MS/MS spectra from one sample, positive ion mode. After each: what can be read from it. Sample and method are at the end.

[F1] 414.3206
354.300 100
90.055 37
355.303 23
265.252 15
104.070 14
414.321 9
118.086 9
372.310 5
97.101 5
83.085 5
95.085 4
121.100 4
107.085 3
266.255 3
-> Ion C23H44NO5+, likely [M+H]+ of C23H43NO5; structure open. Class: Carboxylic acids and derivatives. (p = 0.92). RT 890 s.
Chance of each structure for C23H43NO5 [M+H]+: CCCCCCCCCCCCCCCC(CC(=O)NC(C)C(=O)O)OC(C)=O (in silico): 0.12; not listed: 0.88
Peak assignments: 83.085: C6H11+; 90.055: C3H8NO2+; 95.085: C7H11+; 97.101: C7H13+; 104.070: C4H10NO2+; 118.086: C5H12NO2+; 265.252: C18H33O+; 354.300: C21H40NO3+ loss of C2H4O2; 372.310: C21H42NO4+ loss of C2H2O; 414.321: C23H44NO5+ precursor

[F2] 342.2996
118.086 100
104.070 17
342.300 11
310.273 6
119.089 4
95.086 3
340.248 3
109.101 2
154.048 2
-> Ion C20H40NO3+, likely [M+H]+ of C20H39NO3; structure open. (p = 0.99). RT 894 s.
Peak assignments: 104.070: C4H10NO2+; 118.086: C5H12NO2+; 310.273: C19H36NO2+ loss of CH4O; 342.300: C20H40NO3+ precursor

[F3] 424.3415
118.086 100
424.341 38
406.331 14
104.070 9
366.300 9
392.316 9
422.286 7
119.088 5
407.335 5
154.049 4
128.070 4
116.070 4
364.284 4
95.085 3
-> The ion is C25H46NO4+. (p = 0.99). RT 896 s.
Peak assignments: 104.070: C4H10NO2+; 116.070: C5H10NO2+; 118.086: C5H12NO2+; 128.070: C6H10NO2+; 154.049: C7H8NO3+; 366.300: C22H40NO3+ loss of C3H6O; 392.316: C24H42NO3+ loss of CH4O; 406.331: C25H44NO3+ loss of H2O; 424.341: C25H46NO4+ precursor

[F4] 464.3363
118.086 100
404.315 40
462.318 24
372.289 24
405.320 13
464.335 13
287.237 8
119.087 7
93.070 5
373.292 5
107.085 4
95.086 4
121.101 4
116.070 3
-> Ion formula probably C27H46NO5+. (p = 0.79). RT 904 s.
Peak assignments: 93.070: C7H9+; 95.086: C7H11+; 107.085: C8H11+; 118.086: C5H12NO2+; 287.237: C20H31O+; 372.289: C24H38NO2+ loss of C3H8O3; 404.315: C25H42NO3+ loss of C2H4O2; 464.335: C27H46NO5+ precursor

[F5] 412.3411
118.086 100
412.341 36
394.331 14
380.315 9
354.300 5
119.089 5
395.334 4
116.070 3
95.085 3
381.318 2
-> The ion is C24H46NO4+. (p = 0.99). RT 904 s.
Peak assignments: 118.086: C5H12NO2+; 354.300: C21H40NO3+ loss of C3H6O; 380.315: C23H42NO3+ loss of CH4O; 394.331: C24H44NO3+ loss of H2O; 412.341: C24H46NO4+ precursor

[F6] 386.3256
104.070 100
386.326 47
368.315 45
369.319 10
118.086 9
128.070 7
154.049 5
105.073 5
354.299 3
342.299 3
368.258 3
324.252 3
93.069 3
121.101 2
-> Ion formula probably C22H44NO4+. (p = 0.51). RT 910 s.
Peak assignments: 104.070: C4H10NO2+; 118.086: C5H12NO2+; 128.070: C6H10NO2+; 368.315: C22H42NO3+ loss of H2O; 386.326: C22H44NO4+ precursor

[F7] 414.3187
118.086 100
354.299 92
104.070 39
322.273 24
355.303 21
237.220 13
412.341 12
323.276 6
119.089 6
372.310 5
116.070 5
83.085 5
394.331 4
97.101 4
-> The ion is C23H44NO5+. Class: Carboxylic acids and derivatives. (p = 0.96). RT 912 s.
Peak assignments: 83.085: C6H11+; 97.101: C7H13+; 104.070: C4H10NO2+; 116.070: C5H10NO2+; 118.086: C5H12NO2+; 237.220: C16H29O+; 322.273: C20H36NO2+ loss of C3H8O3; 354.299: C21H40NO3+ loss of C2H4O2; 372.310: C21H42NO4+ loss of C2H2O

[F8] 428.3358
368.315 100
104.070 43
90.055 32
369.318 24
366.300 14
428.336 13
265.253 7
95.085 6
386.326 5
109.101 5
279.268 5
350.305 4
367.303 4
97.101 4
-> The ion is C24H46NO5+. (p = 0.93). RT 918 s.
Peak assignments: 90.055: C3H8NO2+; 95.085: C7H11+; 97.101: C7H13+; 104.070: C4H10NO2+; 109.101: C8H13+; 265.253: C18H33O+; 279.268: C19H35O+; 350.305: C22H40NO2+ loss of C2H6O3; 366.300: C22H40NO3+ loss of C2H6O2; 368.315: C22H42NO3+ loss of C2H4O2; 386.326: C22H44NO4+ loss of C2H2O; 428.336: C24H46NO5+ precursor

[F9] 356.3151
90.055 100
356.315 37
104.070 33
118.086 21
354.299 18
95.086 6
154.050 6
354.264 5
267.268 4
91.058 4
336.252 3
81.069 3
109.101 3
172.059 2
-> Ion C21H42NO3+, likely [M+H]+ of C21H41NO3; structure open. (p = 0.99). RT 920 s.
Chance of each structure for C21H41NO3 [M+H]+: N-Stearoyl alanine, CCCCCCCCCCCCCCCCCC(=O)NC(C)C(=O)O: 0.06; 2-[methyl(octadecanoyl)amino]acetic acid, CCCCCCCCCCCCCCCCCC(=O)N(C)CC(=O)O: 0.04; not listed: 0.90
Peak assignments: 90.055: C3H8NO2+; 95.086: C7H11+; 104.070: C4H10NO2+; 118.086: C5H12NO2+; 356.315: C21H42NO3+ precursor

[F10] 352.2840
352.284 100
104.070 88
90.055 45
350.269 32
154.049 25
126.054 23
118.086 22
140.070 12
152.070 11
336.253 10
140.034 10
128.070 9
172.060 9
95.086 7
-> Ion C21H38NO3+, likely [M+H]+ of C21H37NO3; structure open. (p = 0.79). RT 921 s.
Peak assignments: 90.055: C3H8NO2+; 95.086: C7H11+; 104.070: C4H10NO2+; 118.086: C5H12NO2+; 126.054: C6H8NO2+; 128.070: C6H10NO2+; 140.034: C6H6NO3+; 140.070: C7H10NO2+; 152.070: C8H10NO2+; 154.049: C7H8NO3+; 336.253: C20H34NO3+ loss of CH4; 352.284: C21H38NO3+ precursor

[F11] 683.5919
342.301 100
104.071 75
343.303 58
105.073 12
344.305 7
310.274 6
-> The ion is C40H79N2O6+. (p = 0.99). RT 923 s.
Peak assignments: 104.071: C4H10NO2+; 310.274: C19H36NO2+; 342.301: C20H40NO3+

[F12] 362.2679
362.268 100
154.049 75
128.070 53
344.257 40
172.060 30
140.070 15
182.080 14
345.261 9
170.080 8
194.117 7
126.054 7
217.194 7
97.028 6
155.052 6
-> The ion is C22H36NO3+. (p = 0.99). RT 923 s.
Peak assignments: 97.028: C5H5O2+; 126.054: C6H8NO2+; 128.070: C6H10NO2+; 140.070: C7H10NO2+; 154.049: C7H8NO3+; 170.080: C8H12NO3+; 182.080: C9H12NO3+; 194.117: C11H16NO2+; 217.194: C16H25+; 344.257: C22H34NO2+ loss of H2O; 362.268: C22H36NO3+ precursor

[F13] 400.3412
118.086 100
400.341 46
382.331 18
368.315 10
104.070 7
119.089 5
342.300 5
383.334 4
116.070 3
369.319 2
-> The ion is C23H46NO4+. (p = 1.00). RT 928 s.
Peak assignments: 104.070: C4H10NO2+; 118.086: C5H12NO2+; 342.300: C20H40NO3+ loss of C3H6O; 368.315: C22H42NO3+ loss of CH4O; 382.331: C23H44NO3+ loss of H2O; 400.341: C23H46NO4+ precursor

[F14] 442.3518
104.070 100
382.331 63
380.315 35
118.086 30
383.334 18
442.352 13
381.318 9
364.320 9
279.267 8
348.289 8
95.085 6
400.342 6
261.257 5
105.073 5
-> The ion is C25H48NO5+. (p = 0.97). RT 939 s.
Peak assignments: 95.085: C7H11+; 104.070: C4H10NO2+; 118.086: C5H12NO2+; 261.257: C19H33+; 279.267: C19H35O+; 348.289: C22H38NO2+ loss of C3H10O3; 364.320: C23H42NO2+ loss of C2H6O3; 380.315: C23H42NO3+ loss of C2H6O2; 382.331: C23H44NO3+ loss of C2H4O2; 400.342: C23H46NO4+ loss of C2H2O; 442.352: C25H48NO5+ precursor

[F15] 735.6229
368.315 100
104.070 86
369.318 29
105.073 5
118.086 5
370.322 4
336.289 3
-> The ion is C44H83N2O6+. (p = 0.98). RT 940 s.
Peak assignments: 104.070: C4H10NO2+; 118.086: C5H12NO2+; 368.315: C22H42NO3+

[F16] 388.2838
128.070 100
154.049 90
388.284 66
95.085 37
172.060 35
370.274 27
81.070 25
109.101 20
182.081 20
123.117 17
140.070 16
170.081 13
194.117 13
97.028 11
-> Ion C24H38NO3+, likely [M+H]+ of C24H37NO3; structure open. (p = 0.88). RT 947 s.
Peak assignments: 81.070: C6H9+; 95.085: C7H11+; 97.028: C5H5O2+; 109.101: C8H13+; 123.117: C9H15+; 128.070: C6H10NO2+; 140.070: C7H10NO2+; 154.049: C7H8NO3+; 170.081: C8H12NO3+; 182.081: C9H12NO3+; 194.117: C11H16NO2+; 370.274: C24H36NO2+ loss of H2O; 388.284: C24H38NO3+ precursor

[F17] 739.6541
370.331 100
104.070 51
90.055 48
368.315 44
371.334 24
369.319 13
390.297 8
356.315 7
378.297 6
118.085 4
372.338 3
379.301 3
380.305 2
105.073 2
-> The ion is C44H87N2O6+. (p = 0.97). RT 948 s.
Peak assignments: 90.055: C3H8NO2+; 104.070: C4H10NO2+; 118.085: C5H12NO2+; 356.315: C21H42NO3+; 368.315: C22H42NO3+; 370.331: C22H44NO3+; 390.297: C24H40NO3+

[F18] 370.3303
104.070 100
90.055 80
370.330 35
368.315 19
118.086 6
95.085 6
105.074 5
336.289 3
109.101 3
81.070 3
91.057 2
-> The ion is C22H44NO3+. (p = 1.00). RT 949 s.
Peak assignments: 90.055: C3H8NO2+; 95.085: C7H11+; 104.070: C4H10NO2+; 118.086: C5H12NO2+; 370.330: C22H44NO3+ precursor

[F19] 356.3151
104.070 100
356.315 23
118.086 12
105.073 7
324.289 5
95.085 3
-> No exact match. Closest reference: Ser-C17:0, CCCCCCCCCCCCCCCCC(=O)NC(CO)C(=O)O ([M+H]+ 358.2952), shifted by -1.9793 (+CH2 -O). That gives C21H41NO3 ([M+H]+). Treat the relationship as a lead only. RT 950 s.
Peak assignments: 95.085: C7H11+; 104.070: C4H10NO2+; 356.315: C21H42NO3+ precursor

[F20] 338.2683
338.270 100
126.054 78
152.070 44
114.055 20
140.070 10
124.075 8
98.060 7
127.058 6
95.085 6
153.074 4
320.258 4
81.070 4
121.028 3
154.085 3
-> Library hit: c1(C)c(O)c(C(=O)CCCCCCCCCCCCC)c(O)n1C; C20H35NO3; [M+H]+. The spectrum does not place double bonds or branches. RT 959 s.
Peak assignments: 81.070: C6H9+; 95.085: C7H11+; 98.060: C5H8NO+; 114.055: C5H8NO2+; 121.028: C7H5O2+; 124.075: C7H10NO+; 126.054: C6H8NO2+; 140.070: C7H10NO2+; 152.070: C8H10NO2+; 154.085: C8H12NO2+; 320.258: C20H34NO2+ loss of H2O; 338.270: C20H36NO3+ precursor

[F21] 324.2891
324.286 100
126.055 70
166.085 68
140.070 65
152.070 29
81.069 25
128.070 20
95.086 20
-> The ion is C20H38NO2+. (p = 0.98). RT 959 s.
Peak assignments: 81.069: C6H9+; 95.086: C7H11+; 126.055: C6H8NO2+; 128.070: C6H10NO2+; 140.070: C7H10NO2+; 324.286: C20H38NO2+ precursor

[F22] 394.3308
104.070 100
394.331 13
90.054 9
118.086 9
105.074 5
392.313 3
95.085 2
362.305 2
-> Ion formula probably C24H44NO3+. (p = 0.73). RT 963 s.
Peak assignments: 90.054: C3H8NO2+; 104.070: C4H10NO2+; 118.086: C5H12NO2+; 394.331: C24H44NO3+ precursor

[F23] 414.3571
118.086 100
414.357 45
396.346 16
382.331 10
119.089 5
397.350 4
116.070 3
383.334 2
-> The ion is C24H48NO4+. Class: Carboxylic acids and derivatives. (p = 1.00). RT 964 s.
Peak assignments: 118.086: C5H12NO2+; 382.331: C23H44NO3+ loss of CH4O; 396.346: C24H46NO3+ loss of H2O; 414.357: C24H48NO4+ precursor

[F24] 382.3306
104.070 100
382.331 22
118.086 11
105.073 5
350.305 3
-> The ion is C23H44NO3+. (p = 1.00). RT 969 s.
Peak assignments: 104.070: C4H10NO2+; 118.086: C5H12NO2+; 382.331: C23H44NO3+ precursor

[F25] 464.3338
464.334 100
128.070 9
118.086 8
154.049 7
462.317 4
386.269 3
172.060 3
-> Ion C25H47NNaO5+, likely [M+Na]+ of C25H47NO5; structure open. Class: Carboxylic acids and derivatives. This ion alone may not settle the call. (p = 0.92). RT 973 s.
Peak assignments: 118.086: C5H12NO2+; 128.070: C6H10NO2+; 154.049: C7H8NO3+; 172.060: C7H10NO4+; 464.334: C25H47NNaO5+ precursor

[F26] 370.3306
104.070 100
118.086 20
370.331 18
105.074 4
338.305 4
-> The ion is C22H44NO3+. (p = 1.00). RT 979 s.
Peak assignments: 104.070: C4H10NO2+; 118.086: C5H12NO2+; 370.331: C22H44NO3+ precursor

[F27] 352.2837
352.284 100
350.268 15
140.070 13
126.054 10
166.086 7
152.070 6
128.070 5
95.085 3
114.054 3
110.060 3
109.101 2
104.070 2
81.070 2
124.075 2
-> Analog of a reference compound (CCCCCCCCCCCCCCCC(=O)c1c(O)c(C)n(C)c1O); mass difference -14.0157, -CH2. Likely C21H37NO3, observed as [M+H]+. Suggests one CH2 fewer (demethylated form or lower homolog). The link is tentative. RT 981 s.
Peak assignments: 81.070: C6H9+; 95.085: C7H11+; 109.101: C8H13+; 110.060: C6H8NO+; 114.054: C5H8NO2+; 124.075: C7H10NO+; 126.054: C6H8NO2+; 128.070: C6H10NO2+; 140.070: C7H10NO2+; 152.070: C8H10NO2+; 166.086: C9H12NO2+; 352.284: C21H38NO3+ precursor

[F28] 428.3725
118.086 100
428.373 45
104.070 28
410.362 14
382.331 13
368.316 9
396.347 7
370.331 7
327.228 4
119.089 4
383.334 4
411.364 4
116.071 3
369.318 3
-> The ion is C25H50NO4+. (p = 1.00). RT 986 s.
Peak assignments: 104.070: C4H10NO2+; 118.086: C5H12NO2+; 368.316: C22H42NO3+ loss of C3H8O; 370.331: C22H44NO3+ loss of C3H6O; 382.331: C23H44NO3+ loss of C2H6O; 396.347: C24H46NO3+ loss of CH4O; 410.362: C25H48NO3+ loss of H2O; 428.373: C25H50NO4+ precursor

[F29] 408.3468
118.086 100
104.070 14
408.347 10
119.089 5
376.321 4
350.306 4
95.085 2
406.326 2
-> Ion C25H46NO3+, likely [M+H]+ of C25H45NO3; structure open. (p = 0.88). RT 990 s.
Peak assignments: 104.070: C4H10NO2+; 118.086: C5H12NO2+; 376.321: C24H42NO2+ loss of CH4O; 408.347: C25H46NO3+ precursor

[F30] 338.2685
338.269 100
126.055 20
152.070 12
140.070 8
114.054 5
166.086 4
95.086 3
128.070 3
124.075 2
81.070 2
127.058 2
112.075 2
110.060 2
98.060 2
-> [M+H]+ of C20H35NO3; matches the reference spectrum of C(CCC)CCCCCCCCCC(=O)c1c(O)c(C)n(C)c1O. Branching and double-bond position are not determined by this spectrum. RT 994 s.
Peak assignments: 81.070: C6H9+; 95.086: C7H11+; 98.060: C5H8NO+; 110.060: C6H8NO+; 112.075: C6H10NO+; 114.054: C5H8NO2+; 124.075: C7H10NO+; 126.055: C6H8NO2+; 128.070: C6H10NO2+; 140.070: C7H10NO2+; 152.070: C8H10NO2+; 166.086: C9H12NO2+; 338.269: C20H36NO3+ precursor

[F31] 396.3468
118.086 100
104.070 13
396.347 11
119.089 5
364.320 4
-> Ion C24H46NO3+, likely [M+H]+ of C24H45NO3; structure open. Class: Carboxylic acids and derivatives. (p = 0.94). RT 996 s.
Peak assignments: 104.070: C4H10NO2+; 118.086: C5H12NO2+; 364.320: C23H42NO2+ loss of CH4O; 396.347: C24H46NO3+ precursor

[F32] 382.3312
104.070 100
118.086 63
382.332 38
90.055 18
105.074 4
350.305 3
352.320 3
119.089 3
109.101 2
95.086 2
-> The ion is C23H44NO3+. (p = 1.00). RT 996 s.
Peak assignments: 90.055: C3H8NO2+; 104.070: C4H10NO2+; 118.086: C5H12NO2+; 382.332: C23H44NO3+ precursor

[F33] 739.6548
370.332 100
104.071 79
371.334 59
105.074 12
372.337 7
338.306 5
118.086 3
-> The ion is C44H87N2O6+. (p = 0.97). RT 1003 s.
Peak assignments: 104.071: C4H10NO2+; 338.306: C21H40NO2+

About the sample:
Source: Melophlus (sponge)
Preparation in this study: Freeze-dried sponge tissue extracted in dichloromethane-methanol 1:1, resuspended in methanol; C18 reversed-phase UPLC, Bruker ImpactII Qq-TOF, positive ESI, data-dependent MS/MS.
Material: frozen sponge tissue
Setting: Guam
Method: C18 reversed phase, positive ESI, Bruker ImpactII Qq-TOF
Extract: dichloromethane-methanol (1:1)
Title: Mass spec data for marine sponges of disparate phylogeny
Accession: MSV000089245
